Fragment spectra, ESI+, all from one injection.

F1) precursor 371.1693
69.034|31 = C4H5O+
81.034|100 = C5H5O+
81.070|34 = C6H9+
91.055|33 = C7H7+
93.070|61 = C7H9+
105.070|35 = C8H9+
107.086|44 = C8H11+
109.029|44 = C6H5O2+
121.101|47 = C9H13+
127.039|69 = C6H7O3+
137.060|59 = C8H9O2+
145.101|32 = C11H13+
163.112|66 = C11H15O+
167.070|35 = C9H11O3+
167.107|33 = C10H15O2+
191.106|52 = C12H15O2+
217.085|39
339.122|72
Interpretation: The ion is C18H27O8+. Collision energy 27.5.

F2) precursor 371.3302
69.071|33 = C5H9+
81.070|69 = C6H9+
93.070|57 = C7H9+
95.086|96 = C7H11+
105.070|29 = C8H9+
107.086|100 = C8H11+
109.101|56 = C8H13+
119.086|38 = C9H11+
121.101|69 = C9H13+
123.117|56 = C9H15+
135.117|40 = C10H15+
149.132|51 = C11H17+
163.148|45 = C12H19+
189.164|37 = C14H21+
191.179|89 = C14H23+
203.179|62 = C15H23+
217.195|34 = C16H25+
371.331|78 = C26H43O+ (precursor)
Interpretation: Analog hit: Allobetulin | CC1(C)CCC23CCC4(C)C(CCC5C6(C)CCC(O)C(C)(C)C6CCC54C)C2C1OC3 | [M+H-H2O]+ | delta -54.0470 | -C4H6. Ion formula C26H43O+. Collision energy 27.5.

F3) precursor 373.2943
67.055|28 = C5H7+
69.071|34 = C5H9+
81.070|100 = C6H9+
93.070|35 = C7H9+
95.086|56 = C7H11+
105.070|27 = C8H9+
107.086|39 = C8H11+
109.101|42 = C8H13+
121.101|30 = C9H13+
123.117|28 = C9H15+
135.117|23 = C10H15+
137.060|29 = C8H9O2+
137.132|28 = C10H17+
147.117|44 = C11H15+
151.111|22 = C10H15O+
193.122|29 = C12H17O2+
319.263|52 = C21H35O2+ (loss of 3 H2O)
337.273|47 = C21H37O3+ (loss of 2 H2O)
Interpretation: C21H41O5+; most likely C21H40O5 as [M+H]+. No structure assigned. Collision energy 27.5.

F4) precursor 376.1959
69.034|3
85.029|6 = C4H5O2+
97.029|2
97.065|3
122.097|3
124.076|24 = C7H10NO+
136.112|2
137.060|3
138.091|21 = C8H12NO+
140.107|3
150.127|11 = C10H16N+
152.107|2
178.122|12 = C11H16NO+
179.106|3
196.133|9 = C11H18NO2+
214.143|100 = C11H20NO3+
215.147|3
376.196|11 = C17H30NO8+ (precursor)
Interpretation: C17H30NO8+; most likely C17H29NO8 as [M+H]+. No structure assigned. Collision energy 27.5.

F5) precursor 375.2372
69.034|24 = C4H5O+
69.071|32 = C5H9+
81.070|22 = C6H9+
85.029|65 = C4H5O2+
85.065|20 = C5H9O+
95.086|32 = C7H11+
97.029|21 = C5H5O2+
99.081|19 = C6H11O+
107.086|20 = C8H11+
121.101|28 = C9H13+
127.039|18 = C6H7O3+
137.132|17 = C10H17+
145.049|17 = C6H9O4+
177.091|46 = C11H13O2+
177.164|100 = C13H21+
193.086|20 = C11H13O3+
195.174|44 = C13H23O+
213.185|68 = C13H25O2+
Interpretation: The ion is C19H35O7+. Collision energy 27.5.

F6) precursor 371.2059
69.034|16 = C4H5O+
79.055|17 = C6H7+
81.070|24 = C6H9+
83.050|18 = C5H7O+
93.070|43 = C7H9+
95.086|30 = C7H11+
105.070|20 = C8H9+
107.086|54 = C8H11+
109.101|25 = C8H13+
121.101|29 = C9H13+
123.081|43 = C8H11O+
133.101|21 = C10H13+
137.060|21
149.132|17 = C11H17+
153.091|16
173.133|19 = C13H17+
191.143|35 = C13H19O+
209.153|100 = C13H21O2+
Interpretation: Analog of 2-Cyclohexen-1-one, 3-[3-(beta-D-glucopyranosyloxy)butyl]-2,4,4-trimethyl- (CC(CC=C1C(C)C(=O)CCC1(C)C)OC1OC(CO)C(O)C(O)C1O); mass difference -2.0157, -H2. Ion C19H31O7+, neutral C19H30O7. The formula is firmer than the structure. Collision energy 27.5.

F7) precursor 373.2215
69.071|5 = C5H9+
81.070|13 = C6H9+
85.029|14 = C4H5O2+
91.055|5 = C7H7+
93.070|8 = C7H9+
95.086|15 = C7H11+
105.070|13 = C8H9+
107.049|5 = C7H7O+
107.086|10 = C8H11+
119.086|45 = C9H11+
133.101|58 = C10H13+
135.117|15 = C10H15+
137.060|5 = C8H9O2+
149.023|5 = C8H5O3+
167.070|5 = C9H11O3+
175.148|100 = C13H19+
193.159|14 = C13H21O+
211.169|10 = C13H23O2+
Interpretation: C19H33O7+; most likely C19H32O7 as [M+H]+. No structure assigned. Collision energy 27.5.

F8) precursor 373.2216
81.070|13 = C6H9+
85.029|12 = C4H5O2+
91.055|5 = C7H7+
93.070|7 = C7H9+
95.086|13 = C7H11+
99.081|5 = C6H11O+
105.070|12 = C8H9+
107.086|11 = C8H11+
119.086|43 = C9H11+
133.101|57 = C10H13+
135.117|13 = C10H15+
137.060|9
167.070|7
175.148|100 = C13H19+
193.086|11
193.159|14 = C13H21O+
211.169|12 = C13H23O2+
313.115|7
Interpretation: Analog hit: Linarionoside B | CC1=C(CCC(C)OC2OC(CO)C(O)C(O)C2O)C(C)(C)CC(O)C1 | [M+H]+ | delta -2.0157 | -H2. That gives C19H32O7 ([M+H]+). Treat the relationship as a lead only. Collision energy 27.5.

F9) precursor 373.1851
67.055|27 = C5H7+
69.034|28 = C4H5O+
81.034|51 = C5H5O+
81.070|88 = C6H9+
91.055|28 = C7H7+
105.070|40 = C8H9+
107.049|26 = C7H7O+
109.029|28 = C6H5O2+
119.086|39 = C9H11+
121.101|27 = C9H13+
123.117|37 = C9H15+
127.039|28 = C6H7O3+
137.060|27 = C8H9O2+
147.117|100 = C11H15+
165.127|67 = C11H17O+
167.070|38 = C9H11O3+
229.143|27 = C12H21O4+
251.070|24
Interpretation: Best ion formula, uncertain: C18H29O8+. Collision energy 27.5.

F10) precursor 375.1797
79.055|5 = C6H7+
84.045|6
91.055|5 = C7H7+
103.054|10 = C8H7+
105.070|7 = C8H9+
107.049|6 = C7H7O+
122.036|9
131.049|17 = C9H7O+
133.065|6 = C9H9O+
135.080|5 = C9H11O+
137.060|100 = C8H9O2+
148.039|5
151.075|12 = C9H11O2+
163.075|35 = C10H11O2+
167.070|48 = C9H11O3+
175.075|7 = C11H11O2+
177.091|16 = C11H13O2+
193.086|11 = C11H13O3+
Interpretation: The ion is C21H27O6+. Collision energy 27.5.
Structure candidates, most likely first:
18% COc1cc(CC(CO)C(CO)Cc2cc(OC)c(O)c(OC)c2)ccc1O as [M+H-H2O]+
4% COc1cc(CC2COCC2Cc2cc(OC)c(O)c(OC)c2)ccc1O as [M+H]+ (in silico)
78% something else

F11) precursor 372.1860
55.019|7 = C3H3O+
57.034|13 = C3H5O+
61.029|9 = C2H5O2+
69.034|22 = C4H5O+
73.029|16 = C3H5O2+
81.034|7 = C5H5O+
85.029|100 = C4H5O2+
87.045|6 = C4H7O2+
97.029|32 = C5H5O2+
109.029|9 = C6H5O2+
115.039|10 = C5H7O3+
127.039|31 = C6H7O3+
133.049|15 = C5H9O4+
145.049|66 = C6H9O4+
163.060|37 = C6H11O5+
164.107|83 = C10H14NO+
210.112|95 = C11H16NO3+
223.118|8 = C9H19O6+
Interpretation: The ion is C14H30NO10+. Class: Organooxygen compounds. Collision energy 27.5.

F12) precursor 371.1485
81.070|10 = C6H9+
137.060|20 = C8H9O2+
153.018|19 = C7H5O4+
167.070|16 = C9H11O3+
191.143|15 = C13H19O+
217.086|13 = C13H13O3+
249.091|17 = C17H13O2+
252.078|12 = C16H12O3+•
265.085|18 = C17H13O3+
277.086|10 = C18H13O3+ (loss of C3H10O3)
280.073|12 = C17H12O4+•
285.075|11
293.116|16
300.099|12 = C17H16O5+•
321.111|14
339.122|100 = C20H19O5+ (loss of CH4O)
353.137|15
371.148|69 = C21H23O6+ (precursor)
Interpretation: The ion is C21H23O6+. Collision energy 27.5.

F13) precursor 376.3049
55.055|6 = C4H7+
56.050|8 = C3H6N+
57.071|3
58.029|6 = C2H4NO+
60.045|38 = C2H6NO+
69.034|10 = C4H5O+
69.071|8 = C5H9+
81.070|3
83.086|6 = C6H11+
86.061|15 = C4H8NO+
95.086|3
97.101|4
104.071|77 = C4H10NO2+
122.081|27 = C4H12NO3+
340.285|3
358.295|100 = C20H40NO4+ (loss of H2O)
359.297|5
376.305|22 = C20H42NO5+ (precursor)
Interpretation: C20H42NO5+; most likely C20H41NO5 as [M+H]+. No structure assigned. Collision energy 27.5.

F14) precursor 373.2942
67.055|25 = C5H7+
69.071|35 = C5H9+
81.070|100 = C6H9+
83.086|21 = C6H11+
93.070|35 = C7H9+
95.086|59 = C7H11+
105.070|20 = C8H9+
107.086|37 = C8H11+
109.101|39 = C8H13+
119.086|19 = C9H11+
121.101|29 = C9H13+
123.117|24 = C9H15+
135.117|26 = C10H15+
147.117|23 = C11H15+
149.132|18 = C11H17+
195.138|24
319.263|49 = C21H35O2+ (loss of 3 H2O)
337.274|34 = C21H37O3+ (loss of 2 H2O)
Interpretation: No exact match. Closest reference: FA 18:1;O2 ([M+H]+ 315.2530), shifted by +58.0419 (+C3H6O). That gives C21H40O5 ([M+H]+). The scaffold is a hypothesis. Collision energy 27.5.

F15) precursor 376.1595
69.034|3
85.029|5 = C4H5O2+
97.029|2
107.086|2
122.097|3
124.076|14 = C7H10NO+
138.091|7 = C8H12NO+
150.091|5 = C9H12NO+
168.102|13 = C9H14NO2+
178.086|5 = C10H12NO2+
196.097|12 = C10H14NO3+
214.107|100 = C10H16NO4+
215.110|2
376.159|2 = C16H26NO9+ (precursor)
Interpretation: The ion is C16H26NO9+. Collision energy 27.5.

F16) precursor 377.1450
53.039|2 = C4H5+
57.034|6 = C3H5O+
61.029|3 = C2H5O2+
69.034|11 = C4H5O+
71.013|2 = C3H3O2+
71.050|4 = C4H7O+
75.045|2 = C3H7O2+
81.034|4 = C5H5O+
99.044|5 = C5H7O2+
172.087|23 = C10H10N3+
198.066|5 = C11H8N3O+
200.082|4 = C11H10N3O+
214.143|2
215.146|4
216.077|15 = C11H10N3O2+
243.087|60
359.135|3 = C17H19N4O5+ (loss of H2O)
377.145|100 = C17H21N4O6+ (precursor)
Interpretation: Level 2: Riboflavin | C17H20N4O6 | [M+H]+ | Cc1cc2nc3c(=O)[nH]c(=O)nc-3n(CC(O)C(O)C(O)CO)c2cc1C. Belongs to Pteridines and derivatives. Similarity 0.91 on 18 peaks. Collision energy 27.5.

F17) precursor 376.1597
61.029|4 = C2H5O2+
69.034|8 = C4H5O+
79.055|6 = C6H7+
85.029|32 = C4H5O2+
91.055|13 = C7H7+
97.029|9 = C5H5O2+
107.049|11 = C7H7O+
119.049|35 = C8H7O+
121.065|5 = C8H9O+
127.039|8 = C6H7O3+
135.044|19 = C8H7O2+
137.060|21 = C8H9O2+
145.049|8 = C6H9O4+
147.044|64 = C9H7O2+
149.060|14 = C9H9O2+
151.075|5 = C9H11O2+
167.070|44 = C9H11O3+
179.070|100 = C10H11O3+
Interpretation: C16H26NO9+; most likely C16H22O9 as [M+NH4]+. No structure assigned. Collision energy 27.5.
Structure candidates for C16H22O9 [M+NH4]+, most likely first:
4% COc1cc(C2OC3OC(CO)C(O)C(O)C3OC2CO)ccc1O
4% COc1cc(C2OC2CO)ccc1OC1OC(CO)C(O)C(O)C1O (in silico)
3% COc1cc(C2OC3C(OC2CO)OC(CO)C(O)C3O)ccc1O
89% something else

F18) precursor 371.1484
107.086|27 = C8H11+
121.101|24 = C9H13+
131.049|21 = C9H7O+
133.101|35 = C10H13+
137.060|100 = C8H9O2+
137.096|20 = C9H13O+
147.044|23 = C9H7O2+
151.075|20 = C9H11O2+
151.112|29 = C10H15O+
161.060|20 = C10H9O2+
162.067|21 = C10H10O2+•
171.044|25 = C11H7O2+
191.143|62 = C13H19O+
199.075|26 = C13H11O2+
209.153|86
217.086|41 = C13H13O3+
297.112|20 = C18H17O4+ (loss of C3H6O2)
371.149|35 = C21H23O6+ (precursor)
Interpretation: Best ion formula, uncertain: C21H23O6+. Collision energy 27.5.

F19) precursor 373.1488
69.034|15 = C4H5O+
85.029|46 = C4H5O2+
97.029|12 = C5H5O2+
105.034|100 = C7H5O+
107.049|10 = C7H7O+
119.049|16 = C8H7O+
123.044|15 = C7H7O2+
127.039|14 = C6H7O3+
147.044|15 = C9H7O2+
151.075|12 = C9H11O2+
155.034|17 = C7H7O4+
163.075|9 = C10H11O2+
165.091|12 = C10H13O2+
170.057|83 = C8H10O4+•
179.070|95 = C10H11O3+
193.086|44 = C11H13O3+
197.081|18 = C10H13O4+
211.096|59 = C11H15O4+
Interpretation: C17H25O9+; most likely C17H24O9 as [M+H]+. No structure assigned. Class: Organooxygen compounds. Collision energy 27.5.

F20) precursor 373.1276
94.042|3
115.054|3
122.036|8
137.060|100 = C8H9O2+
143.049|3
151.039|5 = C8H7O3+
160.052|5
172.051|3
175.075|10 = C11H11O2+
187.040|3
187.075|32 = C12H11O2+
201.054|5
211.075|5 = C14H11O2+
219.065|12 = C12H11O4+
231.064|10 = C13H11O4+
271.096|8 = C16H15O4+
355.116|3
373.129|3 = C20H21O7+ (precursor)
Interpretation: C20H21O7+; most likely C20H20O7 as [M+H]+. No structure assigned. Collision energy 27.5.

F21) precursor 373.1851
67.055|27 = C5H7+
69.034|28 = C4H5O+
81.034|51 = C5H5O+
81.070|88 = C6H9+
91.055|28 = C7H7+
105.070|40 = C8H9+
107.049|26 = C7H7O+
109.029|28 = C6H5O2+
119.086|39 = C9H11+
121.101|27 = C9H13+
123.117|37 = C9H15+
127.039|28 = C6H7O3+
137.060|27 = C8H9O2+
147.117|100 = C11H15+
165.127|67 = C11H17O+
167.070|38 = C9H11O3+
229.143|27 = C12H21O4+
251.070|24
Interpretation: Best ion formula, uncertain: C18H29O8+. Collision energy 27.5.

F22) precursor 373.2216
55.055|20 = C4H7+
69.034|22 = C4H5O+
69.071|19 = C5H9+
81.071|28 = C6H9+
83.050|100 = C5H7O+
85.029|48 = C4H5O2+
93.070|18 = C7H9+
95.086|30 = C7H11+
107.086|17 = C8H11+
109.101|34 = C8H13+
119.086|22 = C9H11+
127.039|16 = C6H7O3+
133.101|29 = C10H13+
135.117|23 = C10H15+
137.096|32 = C9H13O+
155.107|49 = C9H15O2+
175.148|40 = C13H19+
193.159|93 = C13H21O+
Interpretation: C19H33O7+; most likely C19H32O7 as [M+H]+. No structure assigned. Class: Fatty Acyls. Collision energy 27.5.

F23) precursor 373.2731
79.055|9 = C6H7+
81.070|5 = C6H9+
91.055|7 = C7H7+
95.086|11 = C7H11+
105.070|22 = C8H9+
107.086|12 = C8H11+
109.065|5 = C7H9O+
119.086|15 = C9H11+
123.081|8 = C8H11O+
133.065|23 = C9H9O+
133.101|6 = C10H13+
147.080|3
147.117|5 = C11H15+
151.075|100 = C9H11O2+
189.164|41 = C14H21+
205.195|6 = C15H25+
207.174|6 = C14H23O+
373.273|63 = C24H37O3+ (precursor)
Interpretation: The ion is C24H37O3+. Collision energy 27.5.

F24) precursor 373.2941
67.055|19 = C5H7+
69.071|22 = C5H9+
81.070|100 = C6H9+
93.070|24 = C7H9+
95.086|49 = C7H11+
105.070|16 = C8H9+
107.086|25 = C8H11+
109.101|30 = C8H13+
121.101|23 = C9H13+
123.117|27 = C9H15+
135.117|15 = C10H15+
137.060|17
137.132|43 = C10H17+
147.117|22 = C11H15+
149.132|16 = C11H17+
155.143|15 = C10H19O+
319.263|42 = C21H35O2+ (loss of 3 H2O)
337.274|18 = C21H37O3+ (loss of 2 H2O)
Interpretation: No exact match. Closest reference: FA 18:1;O2 ([M+H]+ 315.2530), shifted by +58.0419 (+C3H6O). So [M+H]+ of C21H40O5. The formula is firmer than the structure. Collision energy 27.5.

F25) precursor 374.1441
53.039|2
69.034|9 = C4H5O+
71.050|4 = C4H7O+
78.034|10 = C5H4N+
81.034|17 = C5H5O+
85.029|9 = C4H5O2+
96.045|4
97.029|5 = C5H5O2+
99.044|2
106.029|55 = C6H4NO+
109.029|11 = C6H5O2+
124.039|100 = C6H6NO2+
127.039|7 = C6H7O3+
137.059|3
232.060|4
250.071|18
268.081|61 = C12H14NO6+
374.144|10 = C16H24NO9+ (precursor)
Interpretation: C16H24NO9+; most likely C16H23NO9 as [M+H]+. No structure assigned. Collision energy 27.5.

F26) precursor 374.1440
53.039|3
69.034|11 = C4H5O+
71.050|4
78.034|13 = C5H4N+
81.034|24 = C5H5O+
85.029|14 = C4H5O2+
96.045|5 = C5H6NO+
97.029|6 = C5H5O2+
99.045|4
106.029|66 = C6H4NO+
109.029|14 = C6H5O2+
124.039|100 = C6H6NO2+
127.039|10 = C6H7O3+
213.112|7 = C11H17O4+
232.060|5
250.071|25
268.081|56 = C12H14NO6+
374.144|7 = C16H24NO9+ (precursor)
Interpretation: C16H24NO9+; most likely C16H23NO9 as [M+H]+. No structure assigned. Collision energy 27.5.

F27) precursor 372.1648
61.029|3
69.034|6 = C4H5O+
81.034|3
85.029|20 = C4H5O2+
97.029|6 = C5H5O2+
103.054|3
105.070|3
109.029|2
119.073|3
120.081|4
127.039|4 = C6H7O3+
129.070|3
145.049|6 = C6H9O4+
146.096|7 = C10H12N+
164.107|96 = C10H14NO+
210.112|100 = C11H16NO3+
211.115|2
372.166|9 = C17H26NO8+ (precursor)
Interpretation: C17H26NO8+; most likely C17H25NO8 as [M+H]+. No structure assigned. Class: Carboxylic acids and derivatives. Collision energy 27.5.
Structure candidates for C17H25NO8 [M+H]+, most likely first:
21% O=C(O)C(Cc1ccccc1)NCCOC1OC(CO)C(O)C(O)C1O (in silico)
79% something else

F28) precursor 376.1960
57.034|3
69.034|6 = C4H5O+
71.050|3
81.034|3
84.045|3
85.029|8 = C4H5O2+
97.029|3
122.097|3
124.076|19 = C7H10NO+
138.091|17 = C8H12NO+
150.128|9 = C10H16N+
172.087|4
178.122|9 = C11H16NO+
179.106|3
196.133|7 = C11H18NO2+
214.143|100 = C11H20NO3+
243.087|12 = C11H15O6+
376.197|6 = C17H30NO8+ (precursor)
Interpretation: C17H30NO8+; most likely C17H29NO8 as [M+H]+. No structure assigned. Collision energy 27.5.

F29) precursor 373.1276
81.070|5 = C6H9+
94.042|3
95.086|3
115.055|3
122.036|10
137.060|100 = C8H9O2+
151.039|4 = C8H7O3+
159.044|3
160.052|5
172.051|3
175.075|11 = C11H11O2+
187.075|32 = C12H11O2+
201.054|5
211.075|4 = C14H11O2+
219.065|12 = C12H11O4+
231.065|13 = C13H11O4+
271.096|6 = C16H15O4+
355.117|3
Interpretation: C20H21O7+; most likely C20H20O7 as [M+H]+. No structure assigned. Collision energy 27.5.

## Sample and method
Source given for the study: Quercus aliena var. acutiserrata
MS platform: Q Exactive
Dataset: Reference metabolome of Quercus aliena var. acutiserrata, several tissues, redundant spectra removed
